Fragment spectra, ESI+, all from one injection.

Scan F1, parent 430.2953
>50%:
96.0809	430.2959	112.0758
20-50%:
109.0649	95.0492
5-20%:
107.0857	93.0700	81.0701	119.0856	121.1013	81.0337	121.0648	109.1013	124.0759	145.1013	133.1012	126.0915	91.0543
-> Composition C26H40NO4+; not identified further. (p = 1.00). It comes off at 458 s.
Peak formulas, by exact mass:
81.0337 C5H5O+
81.0701 C6H9+
91.0543 C7H7+
93.0700 C7H9+
95.0492 C6H7O+
96.0809 C6H10N+
107.0857 C8H11+
109.0649 C7H9O+
109.1013 C8H13+
112.0758 C6H10NO+
119.0856 C9H11+
121.0648 C8H9O+
121.1013 C9H13+
124.0759 C7H10NO+
126.0915 C7H12NO+
133.1012 C10H13+
145.1013 C11H13+
430.2959 C26H40NO4+ (precursor)

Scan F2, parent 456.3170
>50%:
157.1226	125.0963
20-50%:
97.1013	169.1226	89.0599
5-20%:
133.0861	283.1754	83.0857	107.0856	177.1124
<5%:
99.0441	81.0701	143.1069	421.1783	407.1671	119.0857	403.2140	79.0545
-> C21H46NO9+; most likely C21H42O9 as [M+NH4]+. No structure assigned. (p = 0.99). It comes off at 467 s.
Peak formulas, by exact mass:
83.0857 C6H11+
89.0599 C4H9O2+
97.1013 C7H13+
107.0856 C8H11+
125.0963 C8H13O+
133.0861 C6H13O3+
157.1226 C9H17O2+
169.1226 C10H17O2+
177.1124 C8H17O4+
283.1754 C12H27O7+

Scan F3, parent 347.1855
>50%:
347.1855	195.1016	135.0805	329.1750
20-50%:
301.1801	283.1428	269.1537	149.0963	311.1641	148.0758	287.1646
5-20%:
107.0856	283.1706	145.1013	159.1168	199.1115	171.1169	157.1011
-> Composition C20H27O5+; not identified further. (p = 1.00). It comes off at 460 s.
Peak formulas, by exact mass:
107.0856 C8H11+
135.0805 C9H11O+
145.1013 C11H13+
149.0963 C10H13O+
157.1011 C12H13+
159.1168 C12H15+
171.1169 C13H15+
195.1016 C11H15O3+
199.1115 C14H15O+
269.1537 C18H21O2+
287.1646 C18H23O3+
301.1801 C19H25O3+
311.1641 C20H23O3+
329.1750 C20H25O4+
347.1855 C20H27O5+ (precursor)

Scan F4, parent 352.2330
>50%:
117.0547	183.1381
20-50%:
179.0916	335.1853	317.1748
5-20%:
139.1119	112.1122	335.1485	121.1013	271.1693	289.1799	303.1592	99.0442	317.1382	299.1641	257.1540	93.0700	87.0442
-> C16H34NO7+; most likely C16H30O7 as [M+NH4]+. No structure assigned. (p = 0.97). It comes off at 473 s.
Peak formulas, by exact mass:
87.0442 C4H7O2+
93.0700 C7H9+
99.0442 C5H7O2+
117.0547 C5H9O3+
121.1013 C9H13+
139.1119 C9H15O+
179.0916 C7H15O5+
183.1381 C11H19O2+

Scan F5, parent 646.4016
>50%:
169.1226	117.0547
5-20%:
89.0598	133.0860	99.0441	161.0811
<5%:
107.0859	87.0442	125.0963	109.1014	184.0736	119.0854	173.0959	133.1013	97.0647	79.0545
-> C29H60NO14+; most likely C29H56O14 as [M+NH4]+. No structure assigned. (p = 0.98). It comes off at 464 s.
Peak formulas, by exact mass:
89.0598 C4H9O2+
99.0441 C5H7O2+
107.0859 C8H11+
117.0547 C5H9O3+
133.0860 C6H13O3+
161.0811 C7H13O4+
169.1226 C10H17O2+

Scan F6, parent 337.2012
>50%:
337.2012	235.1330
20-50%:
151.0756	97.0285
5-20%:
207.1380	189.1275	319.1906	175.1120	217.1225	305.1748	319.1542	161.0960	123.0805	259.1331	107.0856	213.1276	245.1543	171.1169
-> Composition C19H29O5+; not identified further. (p = 1.00). It comes off at 458 s.
Peak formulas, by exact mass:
97.0285 C5H5O2+
107.0856 C8H11+
123.0805 C8H11O+
151.0756 C9H11O2+
161.0960 C11H13O+
171.1169 C13H15+
175.1120 C12H15O+
189.1275 C13H17O+
207.1380 C13H19O2+
217.1225 C14H17O2+
235.1330 C14H19O3+
245.1543 C16H21O2+
259.1331 C16H19O3+
305.1748 C18H25O4+
319.1906 C19H27O4+
337.2012 C19H29O5+ (precursor)

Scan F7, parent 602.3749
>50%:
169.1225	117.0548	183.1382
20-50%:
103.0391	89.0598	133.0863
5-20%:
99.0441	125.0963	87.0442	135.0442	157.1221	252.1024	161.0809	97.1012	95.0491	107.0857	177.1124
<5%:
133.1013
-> C27H56NO13+; most likely C27H52O13 as [M+NH4]+. No structure assigned. (p = 0.97). It comes off at 459 s.
Peak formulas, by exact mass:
87.0442 C4H7O2+
89.0598 C4H9O2+
95.0491 C6H7O+
97.1012 C7H13+
99.0441 C5H7O2+
103.0391 C4H7O3+
107.0857 C8H11+
117.0548 C5H9O3+
125.0963 C8H13O+
133.0863 C6H13O3+
133.1013 C10H13+
135.0442 C8H7O2+
157.1221 C9H17O2+
161.0809 C7H13O4+
169.1225 C10H17O2+
177.1124 C8H17O4+
183.1382 C11H19O2+
252.1024 C16H14NO2+

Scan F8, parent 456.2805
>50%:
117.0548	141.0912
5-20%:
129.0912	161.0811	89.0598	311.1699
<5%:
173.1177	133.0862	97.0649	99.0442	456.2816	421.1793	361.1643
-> C20H42NO10+; most likely C20H38O10 as [M+NH4]+. No structure assigned. (p = 0.99). It comes off at 459 s.
Peak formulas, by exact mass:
89.0598 C4H9O2+
97.0649 C6H9O+
99.0442 C5H7O2+
117.0548 C5H9O3+
129.0912 C7H13O2+
133.0862 C6H13O3+
141.0912 C8H13O2+
161.0811 C7H13O4+
173.1177 C9H17O3+
311.1699 C13H27O8+
456.2816 C20H42NO10+ (precursor)

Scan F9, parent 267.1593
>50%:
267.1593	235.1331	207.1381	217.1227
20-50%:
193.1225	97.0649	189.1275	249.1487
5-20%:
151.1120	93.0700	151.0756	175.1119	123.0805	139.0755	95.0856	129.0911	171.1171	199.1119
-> Composition C15H23O4+; not identified further. (p = 1.00). It comes off at 458 s.
Peak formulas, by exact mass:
93.0700 C7H9+
95.0856 C7H11+
97.0649 C6H9O+
123.0805 C8H11O+
129.0911 C7H13O2+
139.0755 C8H11O2+
151.0756 C9H11O2+
151.1120 C10H15O+
171.1171 C13H15+
175.1119 C12H15O+
189.1275 C13H17O+
193.1225 C12H17O2+
199.1119 C14H15O+
207.1381 C13H19O2+
217.1227 C14H17O2+
235.1331 C14H19O3+
249.1487 C15H21O3+
267.1593 C15H23O4+ (precursor)

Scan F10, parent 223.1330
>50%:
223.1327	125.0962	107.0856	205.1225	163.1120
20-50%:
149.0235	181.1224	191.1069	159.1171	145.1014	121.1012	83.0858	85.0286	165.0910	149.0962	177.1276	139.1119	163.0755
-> Composition C13H19O3+; not identified further. (p = 1.00). It comes off at 472 s.
Peak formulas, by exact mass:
83.0858 C6H11+
85.0286 C4H5O2+
107.0856 C8H11+
121.1012 C9H13+
125.0962 C8H13O+
139.1119 C9H15O+
145.1014 C11H13+
149.0962 C10H13O+
159.1171 C12H15+
163.0755 C10H11O2+
163.1120 C11H15O+
165.0910 C10H13O2+
177.1276 C12H17O+
181.1224 C11H17O2+
191.1069 C12H15O2+
205.1225 C13H17O2+
223.1327 C13H19O3+ (precursor)

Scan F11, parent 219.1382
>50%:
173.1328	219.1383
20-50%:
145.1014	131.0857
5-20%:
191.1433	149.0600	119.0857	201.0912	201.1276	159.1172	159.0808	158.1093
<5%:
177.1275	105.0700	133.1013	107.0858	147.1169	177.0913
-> Composition C14H19O2+; not identified further. (p = 1.00). It comes off at 462 s.
Peak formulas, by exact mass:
105.0700 C8H9+
107.0858 C8H11+
119.0857 C9H11+
131.0857 C10H11+
133.1013 C10H13+
145.1014 C11H13+
149.0600 C9H9O2+
159.0808 C11H11O+
159.1172 C12H15+
173.1328 C13H17+
177.1275 C12H17O+
191.1433 C13H19O+
201.1276 C14H17O+
219.1383 C14H19O2+ (precursor)

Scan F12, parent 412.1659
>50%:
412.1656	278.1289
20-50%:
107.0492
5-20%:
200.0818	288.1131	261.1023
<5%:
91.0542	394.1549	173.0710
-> [M+H]+, C25H21N3O3, O=C(Cc1ccc(O)cc1)Nc1ncc(-c2ccc(O)cc2)nc1Cc1ccccc1, Coelenteramide [level 2] Isomers are not excluded. It comes off at 467 s.
Peak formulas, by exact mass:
91.0542 C7H7+ benzyl/tropylium
107.0492 C7H7O+ hydroxybenzyl
200.0818 C11H10N3O+
261.1023 C17H13N2O+ (*c1ncc(-c2ccc(O)cc2)nc1Cc1ccccc1)
278.1289 C17H16N3O+ (*Nc1ncc(-c2ccc(O)cc2)nc1Cc1ccccc1)
288.1131 C18H14N3O+
394.1549 C25H20N3O2+
412.1656 C25H22N3O3+ (precursor)

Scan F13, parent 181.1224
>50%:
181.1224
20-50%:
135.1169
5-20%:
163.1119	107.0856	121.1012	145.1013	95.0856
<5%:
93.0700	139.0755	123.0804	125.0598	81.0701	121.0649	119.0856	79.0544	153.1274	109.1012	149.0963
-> Dihydroactinidiolide, C11H16O2, [M+H]+, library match (level 2). SMILES CC1(C)CCCC2(C)OC(=O)C=C12. It comes off at 465 s.
Peak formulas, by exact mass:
79.0544 C6H7+
81.0701 C6H9+
93.0700 C7H9+
95.0856 C7H11+
107.0856 C8H11+
109.1012 C8H13+
119.0856 C9H11+
121.0649 C8H9O+
121.1012 C9H13+
123.0804 C8H11O+
125.0598 C7H9O2+
135.1169 C10H15+
139.0755 C8H11O2+
145.1013 C11H13+
153.1274 C10H17O+
163.1119 C11H15O+
181.1224 C11H17O2+ (precursor)

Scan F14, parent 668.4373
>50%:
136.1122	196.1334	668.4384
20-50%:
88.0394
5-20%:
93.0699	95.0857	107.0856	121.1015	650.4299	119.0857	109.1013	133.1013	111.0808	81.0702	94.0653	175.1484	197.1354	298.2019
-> Composition C36H62NO10+; not identified further. (p = 0.92). It comes off at 467 s.
Peak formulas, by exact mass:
81.0702 C6H9+
88.0394 C3H6NO2+
93.0699 C7H9+
94.0653 C6H8N+
95.0857 C7H11+
107.0856 C8H11+
109.1013 C8H13+
111.0808 C7H11O+
119.0857 C9H11+
121.1015 C9H13+
133.1013 C10H13+
136.1122 C9H14N+
175.1484 C13H19+
196.1334 C11H18NO2+
298.2019 C16H28NO4+
668.4384 C36H62NO10+ (precursor)

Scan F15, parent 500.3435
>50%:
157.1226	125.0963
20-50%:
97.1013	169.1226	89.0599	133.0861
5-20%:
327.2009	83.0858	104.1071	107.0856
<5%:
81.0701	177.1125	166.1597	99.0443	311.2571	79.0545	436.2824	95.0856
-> C23H50NO10+; most likely C23H46O10 as [M+NH4]+. No structure assigned. (p = 0.99). It comes off at 470 s.
Peak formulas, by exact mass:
81.0701 C6H9+
83.0858 C6H11+
89.0599 C4H9O2+
97.1013 C7H13+
107.0856 C8H11+
125.0963 C8H13O+
133.0861 C6H13O3+
157.1226 C9H17O2+
169.1226 C10H17O2+
177.1125 C8H17O4+
327.2009 C14H31O8+

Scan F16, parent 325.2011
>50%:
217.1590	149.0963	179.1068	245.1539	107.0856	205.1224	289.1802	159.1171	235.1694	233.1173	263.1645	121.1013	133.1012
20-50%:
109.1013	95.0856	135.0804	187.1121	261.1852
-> Composition C18H29O5+; not identified further. (p = 1.00). It comes off at 475 s.
Peak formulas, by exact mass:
95.0856 C7H11+
107.0856 C8H11+
109.1013 C8H13+
121.1013 C9H13+
133.1012 C10H13+
135.0804 C9H11O+
149.0963 C10H13O+
159.1171 C12H15+
179.1068 C11H15O2+
205.1224 C13H17O2+
217.1590 C15H21O+
235.1694 C15H23O2+
245.1539 C16H21O2+
261.1852 C17H25O2+
263.1645 C16H23O3+
289.1802 C18H25O3+

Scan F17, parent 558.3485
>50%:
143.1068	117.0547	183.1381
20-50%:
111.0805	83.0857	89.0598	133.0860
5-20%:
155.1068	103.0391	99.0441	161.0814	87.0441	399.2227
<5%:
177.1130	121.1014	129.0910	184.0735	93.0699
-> C25H52NO12+; most likely C25H48O12 as [M+NH4]+. No structure assigned. (p = 0.97). It comes off at 476 s.
Peak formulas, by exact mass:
83.0857 C6H11+
87.0441 C4H7O2+
89.0598 C4H9O2+
99.0441 C5H7O2+
103.0391 C4H7O3+
111.0805 C7H11O+
117.0547 C5H9O3+
121.1014 C9H13+
129.0910 C7H13O2+
133.0860 C6H13O3+
143.1068 C8H15O2+
155.1068 C9H15O2+
161.0814 C7H13O4+
177.1130 C8H17O4+
183.1381 C11H19O2+
399.2227 C17H35O10+

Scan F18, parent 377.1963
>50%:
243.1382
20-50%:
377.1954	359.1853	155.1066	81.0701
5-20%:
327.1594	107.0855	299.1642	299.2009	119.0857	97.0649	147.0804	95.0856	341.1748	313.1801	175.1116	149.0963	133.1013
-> Composition C21H29O6+; not identified further. Likely class: Prenol lipids. (p = 1.00). It comes off at 479 s.
Peak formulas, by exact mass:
81.0701 C6H9+
95.0856 C7H11+
97.0649 C6H9O+
107.0855 C8H11+
119.0857 C9H11+
133.1013 C10H13+
147.0804 C10H11O+
149.0963 C10H13O+
155.1066 C9H15O2+
175.1116 C12H15O+
243.1382 C16H19O2+
299.1642 C19H23O3+
299.2009 C20H27O2+
313.1801 C20H25O3+
327.1594 C20H23O4+
341.1748 C21H25O4+
359.1853 C21H27O5+
377.1954 C21H29O6+ (precursor)

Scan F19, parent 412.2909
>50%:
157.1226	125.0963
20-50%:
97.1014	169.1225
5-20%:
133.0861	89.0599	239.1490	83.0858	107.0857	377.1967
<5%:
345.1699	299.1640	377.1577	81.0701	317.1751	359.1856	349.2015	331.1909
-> C19H42NO8+; most likely C19H38O8 as [M+NH4]+. No structure assigned. Likely class: Fatty Acyls. (p = 0.99). It comes off at 462 s.
Peak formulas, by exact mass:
83.0858 C6H11+
89.0599 C4H9O2+
97.1014 C7H13+
107.0857 C8H11+
125.0963 C8H13O+
133.0861 C6H13O3+
157.1226 C9H17O2+
169.1225 C10H17O2+
239.1490 C10H23O6+

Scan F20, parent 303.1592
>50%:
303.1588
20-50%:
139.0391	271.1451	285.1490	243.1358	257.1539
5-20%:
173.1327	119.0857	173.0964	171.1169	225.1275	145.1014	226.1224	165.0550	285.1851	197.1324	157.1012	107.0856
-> Composition C18H23O4+; not identified further. (p = 1.00). It comes off at 480 s.
Peak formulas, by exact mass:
107.0856 C8H11+
119.0857 C9H11+
139.0391 C7H7O3+
145.1014 C11H13+
157.1012 C12H13+
165.0550 C9H9O3+
171.1169 C13H15+
173.0964 C12H13O+
173.1327 C13H17+
197.1324 C15H17+
225.1275 C16H17O+
257.1539 C17H21O2+
285.1490 C18H21O3+
303.1588 C18H23O4+ (precursor)

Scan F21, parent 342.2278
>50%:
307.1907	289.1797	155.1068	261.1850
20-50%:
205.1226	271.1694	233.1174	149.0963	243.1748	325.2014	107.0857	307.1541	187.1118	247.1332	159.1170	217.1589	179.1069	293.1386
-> C18H32NO5+; most likely C18H28O5 as [M+NH4]+. No structure assigned. (p = 0.99). It comes off at 469 s.
Peak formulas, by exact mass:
107.0857 C8H11+
149.0963 C10H13O+
155.1068 C9H15O2+
159.1170 C12H15+
179.1069 C11H15O2+
187.1118 C13H15O+
217.1589 C15H21O+
243.1748 C17H23O+
247.1332 C15H19O3+
261.1850 C17H25O2+
271.1694 C18H23O2+
289.1797 C18H25O3+
307.1907 C18H27O4+
325.2014 C18H29O5+

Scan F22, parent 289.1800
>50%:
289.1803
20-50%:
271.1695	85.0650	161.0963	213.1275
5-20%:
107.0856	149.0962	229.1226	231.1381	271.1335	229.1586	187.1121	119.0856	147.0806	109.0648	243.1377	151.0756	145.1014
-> Composition C18H25O3+; not identified further. (p = 1.00). It comes off at 465 s.
Peak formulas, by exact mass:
85.0650 C5H9O+
107.0856 C8H11+
109.0648 C7H9O+
119.0856 C9H11+
145.1014 C11H13+
147.0806 C10H11O+
149.0962 C10H13O+
151.0756 C9H11O2+
161.0963 C11H13O+
187.1121 C13H15O+
213.1275 C15H17O+
229.1226 C15H17O2+
229.1586 C16H21O+
231.1381 C15H19O2+
243.1377 C16H19O2+
271.1695 C18H23O2+
289.1803 C18H25O3+ (precursor)

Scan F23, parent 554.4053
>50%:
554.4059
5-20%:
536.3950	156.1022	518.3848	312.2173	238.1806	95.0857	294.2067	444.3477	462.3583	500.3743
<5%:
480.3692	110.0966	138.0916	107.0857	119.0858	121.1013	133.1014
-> C31H56NO7+; most likely C31H55NO7 as [M+H]+. No structure assigned. (p = 0.89). It comes off at 468 s.
Peak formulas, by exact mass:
95.0857 C7H11+
107.0857 C8H11+
110.0966 C7H12N+
119.0858 C9H11+
121.1013 C9H13+
133.1014 C10H13+
138.0916 C8H12NO+
156.1022 C8H14NO2+
238.1806 C14H24NO2+
294.2067 C17H28NO3+
312.2173 C17H30NO4+
444.3477 C28H46NO3+
462.3583 C28H48NO4+
480.3692 C28H50NO5+
500.3743 C31H50NO4+
518.3848 C31H52NO5+
536.3950 C31H54NO6+
554.4059 C31H56NO7+ (precursor)

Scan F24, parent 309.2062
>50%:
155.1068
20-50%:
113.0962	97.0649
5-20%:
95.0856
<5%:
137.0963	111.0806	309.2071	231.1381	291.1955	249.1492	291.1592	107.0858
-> Composition C18H29O4+; not identified further. (p = 1.00). It comes off at 468 s.
Peak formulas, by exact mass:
95.0856 C7H11+
97.0649 C6H9O+
113.0962 C7H13O+
155.1068 C9H15O2+
309.2071 C18H29O4+ (precursor)

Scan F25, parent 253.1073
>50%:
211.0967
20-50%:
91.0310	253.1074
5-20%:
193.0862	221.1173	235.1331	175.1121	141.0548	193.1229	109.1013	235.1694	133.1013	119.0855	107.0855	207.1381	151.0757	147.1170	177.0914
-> Composition C13H17O5+; not identified further. (p = 1.00). It comes off at 467 s.
Peak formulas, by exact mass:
107.0855 C8H11+
109.1013 C8H13+
119.0855 C9H11+
133.1013 C10H13+
141.0548 C7H9O3+
147.1170 C11H15+
151.0757 C9H11O2+
175.1121 C12H15O+
177.0914 C11H13O2+
193.0862 C11H13O3+
211.0967 C11H15O4+
253.1074 C13H17O5+ (precursor)

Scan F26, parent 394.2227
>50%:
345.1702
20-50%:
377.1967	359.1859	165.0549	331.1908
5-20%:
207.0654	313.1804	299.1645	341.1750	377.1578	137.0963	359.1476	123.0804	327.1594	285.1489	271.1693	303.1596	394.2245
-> C21H32NO6+; most likely C21H28O6 as [M+NH4]+. No structure assigned. (p = 0.99). It comes off at 469 s.
Peak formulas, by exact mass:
123.0804 C8H11O+
137.0963 C9H13O+
165.0549 C9H9O3+
207.0654 C11H11O4+
271.1693 C18H23O2+
285.1489 C18H21O3+
299.1645 C19H23O3+
303.1596 C18H23O4+
313.1804 C20H25O3+
327.1594 C20H23O4+
331.1908 C20H27O4+
341.1750 C21H25O4+
345.1702 C20H25O5+
359.1859 C21H27O5+
377.1967 C21H29O6+
394.2245 C21H32NO6+ (precursor)

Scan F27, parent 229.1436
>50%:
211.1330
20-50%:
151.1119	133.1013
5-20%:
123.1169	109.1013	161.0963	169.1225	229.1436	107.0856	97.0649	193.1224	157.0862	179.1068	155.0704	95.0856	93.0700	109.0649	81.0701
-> C12H21O4+; most likely C12H20O4 as [M+H]+. No structure assigned. (p = 0.99). It comes off at 474 s.
Peak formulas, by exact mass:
81.0701 C6H9+
93.0700 C7H9+
95.0856 C7H11+
97.0649 C6H9O+
107.0856 C8H11+
109.0649 C7H9O+
109.1013 C8H13+
123.1169 C9H15+
133.1013 C10H13+
151.1119 C10H15O+
155.0704 C8H11O3+
157.0862 C8H13O3+
161.0963 C11H13O+
169.1225 C10H17O2+
179.1068 C11H15O2+
193.1224 C12H17O2+
211.1330 C12H19O3+
229.1436 C12H21O4+ (precursor)

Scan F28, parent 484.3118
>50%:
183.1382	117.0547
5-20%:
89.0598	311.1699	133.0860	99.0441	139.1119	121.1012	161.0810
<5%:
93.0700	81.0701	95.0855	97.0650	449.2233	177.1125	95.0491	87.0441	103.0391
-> C22H46NO10+; most likely C22H42O10 as [M+NH4]+. No structure assigned. (p = 0.99). It comes off at 479 s.
Peak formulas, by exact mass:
81.0701 C6H9+
89.0598 C4H9O2+
93.0700 C7H9+
95.0855 C7H11+
99.0441 C5H7O2+
117.0547 C5H9O3+
121.1012 C9H13+
133.0860 C6H13O3+
139.1119 C9H15O+
161.0810 C7H13O4+
183.1382 C11H19O2+
311.1699 C13H27O8+

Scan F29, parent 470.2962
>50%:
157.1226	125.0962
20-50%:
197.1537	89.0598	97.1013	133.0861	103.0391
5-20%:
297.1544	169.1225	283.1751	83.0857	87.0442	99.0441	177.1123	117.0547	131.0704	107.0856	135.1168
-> C21H44NO10+; most likely C21H40O10 as [M+NH4]+. No structure assigned. (p = 0.97). It comes off at 459 s.
Peak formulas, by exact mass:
83.0857 C6H11+
87.0442 C4H7O2+
89.0598 C4H9O2+
97.1013 C7H13+
99.0441 C5H7O2+
103.0391 C4H7O3+
107.0856 C8H11+
117.0547 C5H9O3+
125.0962 C8H13O+
131.0704 C6H11O3+
133.0861 C6H13O3+
135.1168 C10H15+
157.1226 C9H17O2+
169.1225 C10H17O2+
177.1123 C8H17O4+
197.1537 C12H21O2+
283.1751 C12H27O7+
297.1544 C12H25O8+

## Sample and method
Source given for the study: Ocean Environmental Samples
Mass spectrometer: Q Exactive
Method: Q Exactive
Data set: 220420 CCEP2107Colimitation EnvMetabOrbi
Tags: Ocean
MassIVE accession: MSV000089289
